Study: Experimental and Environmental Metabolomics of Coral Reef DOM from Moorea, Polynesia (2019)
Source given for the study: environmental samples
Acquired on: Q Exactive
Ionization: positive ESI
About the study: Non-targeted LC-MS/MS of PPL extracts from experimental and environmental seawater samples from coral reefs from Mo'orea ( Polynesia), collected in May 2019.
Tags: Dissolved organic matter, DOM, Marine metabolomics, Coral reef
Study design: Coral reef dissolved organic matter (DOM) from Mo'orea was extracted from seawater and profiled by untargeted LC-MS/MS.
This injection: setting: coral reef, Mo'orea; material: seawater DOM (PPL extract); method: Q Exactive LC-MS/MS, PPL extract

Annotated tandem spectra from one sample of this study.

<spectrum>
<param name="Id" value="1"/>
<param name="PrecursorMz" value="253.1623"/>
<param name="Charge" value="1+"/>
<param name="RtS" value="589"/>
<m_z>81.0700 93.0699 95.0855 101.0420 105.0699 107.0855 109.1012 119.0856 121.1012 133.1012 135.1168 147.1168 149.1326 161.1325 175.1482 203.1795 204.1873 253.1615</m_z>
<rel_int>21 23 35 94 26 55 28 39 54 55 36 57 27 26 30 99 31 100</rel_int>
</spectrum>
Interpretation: Best ion formula, uncertain: C15H25OS+.
Peak assignments: 253.1615 C15H25OS+ precursor | 204.1873 C15H24+• | 203.1795 C15H23+ | 175.1482 C13H19+ | 161.1325 C12H17+ | 149.1326 C11H17+ | 147.1168 C11H15+ | 135.1168 C10H15+ | 133.1012 C10H13+ | 119.0856 C9H11+ | 109.1012 C8H13+ | 107.0855 C8H11+ | 105.0699 C8H9+ | 101.0420 C5H9S+ | 95.0855 C7H11+ | 93.0699 C7H9+ | 81.0700 C6H9+

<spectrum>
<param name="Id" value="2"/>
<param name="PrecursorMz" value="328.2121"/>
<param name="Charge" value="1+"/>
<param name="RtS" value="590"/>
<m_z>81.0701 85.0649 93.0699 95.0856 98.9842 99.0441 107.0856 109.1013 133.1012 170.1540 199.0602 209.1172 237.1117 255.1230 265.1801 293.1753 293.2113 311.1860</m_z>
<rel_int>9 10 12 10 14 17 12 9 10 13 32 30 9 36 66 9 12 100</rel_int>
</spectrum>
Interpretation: The ion is C17H30NO5+.
Peak assignments: 311.1860 C17H27O5+ | 293.1753 C17H25O4+ | 265.1801 C16H25O3+ | 255.1230 C13H19O5+ | 209.1172 C12H17O3+ | 199.0602 C9H11O5+ | 170.1540 C10H20NO+ | 133.1012 C10H13+ | 109.1013 C8H13+ | 107.0856 C8H11+ | 99.0441 C5H7O2+ | 95.0856 C7H11+ | 93.0699 C7H9+ | 85.0649 C5H9O+ | 81.0701 C6H9+

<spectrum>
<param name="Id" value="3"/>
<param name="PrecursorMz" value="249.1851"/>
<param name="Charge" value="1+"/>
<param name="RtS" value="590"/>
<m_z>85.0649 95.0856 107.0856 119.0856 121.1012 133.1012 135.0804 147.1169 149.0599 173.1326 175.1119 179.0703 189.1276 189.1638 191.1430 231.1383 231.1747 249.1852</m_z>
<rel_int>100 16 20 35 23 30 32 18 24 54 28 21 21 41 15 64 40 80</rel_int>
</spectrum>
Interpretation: The ion is C16H25O2+.
Peak assignments: 249.1852 C16H25O2+ precursor | 231.1747 C16H23O+ | 191.1430 C13H19O+ | 189.1638 C14H21+ | 189.1276 C13H17O+ | 175.1119 C12H15O+ | 173.1326 C13H17+ | 149.0599 C9H9O2+ | 147.1169 C11H15+ | 135.0804 C9H11O+ | 133.1012 C10H13+ | 119.0856 C9H11+ | 107.0856 C8H11+ | 95.0856 C7H11+ | 85.0649 C5H9O+

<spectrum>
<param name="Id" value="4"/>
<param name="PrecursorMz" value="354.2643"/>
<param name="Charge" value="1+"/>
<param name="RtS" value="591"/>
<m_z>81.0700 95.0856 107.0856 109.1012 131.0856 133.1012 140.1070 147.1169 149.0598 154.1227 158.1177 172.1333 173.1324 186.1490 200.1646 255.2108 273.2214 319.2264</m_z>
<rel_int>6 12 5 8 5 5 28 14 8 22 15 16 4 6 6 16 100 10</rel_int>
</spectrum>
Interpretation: The ion is C20H36NO4+.
Peak assignments: 319.2264 C20H31O3+ | 273.2214 C19H29O+ | 255.2108 C19H27+ | 200.1646 C11H22NO2+ | 186.1490 C10H20NO2+ | 173.1324 C13H17+ | 172.1333 C9H18NO2+ | 158.1177 C8H16NO2+ | 154.1227 C9H16NO+ | 149.0598 C9H9O2+ | 147.1169 C11H15+ | 133.1012 C10H13+ | 131.0856 C10H11+ | 109.1012 C8H13+ | 107.0856 C8H11+ | 95.0856 C7H11+ | 81.0700 C6H9+

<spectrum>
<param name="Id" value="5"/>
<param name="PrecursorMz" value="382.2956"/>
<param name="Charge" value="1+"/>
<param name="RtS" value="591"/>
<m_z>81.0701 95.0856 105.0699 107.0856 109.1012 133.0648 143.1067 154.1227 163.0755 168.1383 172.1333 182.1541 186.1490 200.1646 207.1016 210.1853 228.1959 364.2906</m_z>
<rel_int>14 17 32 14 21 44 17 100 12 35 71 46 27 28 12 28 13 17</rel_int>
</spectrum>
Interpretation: The ion is C22H40NO4+.
Peak assignments: 228.1959 C13H26NO2+ | 210.1853 C13H24NO+ | 207.1016 C12H15O3+ | 200.1646 C11H22NO2+ | 186.1490 C10H20NO2+ | 182.1541 C11H20NO+ | 172.1333 C9H18NO2+ | 168.1383 C10H18NO+ | 163.0755 C10H11O2+ | 154.1227 C9H16NO+ | 143.1067 C8H15O2+ | 133.0648 C9H9O+ | 109.1012 C8H13+ | 107.0856 C8H11+ | 105.0699 C8H9+ | 95.0856 C7H11+ | 81.0701 C6H9+
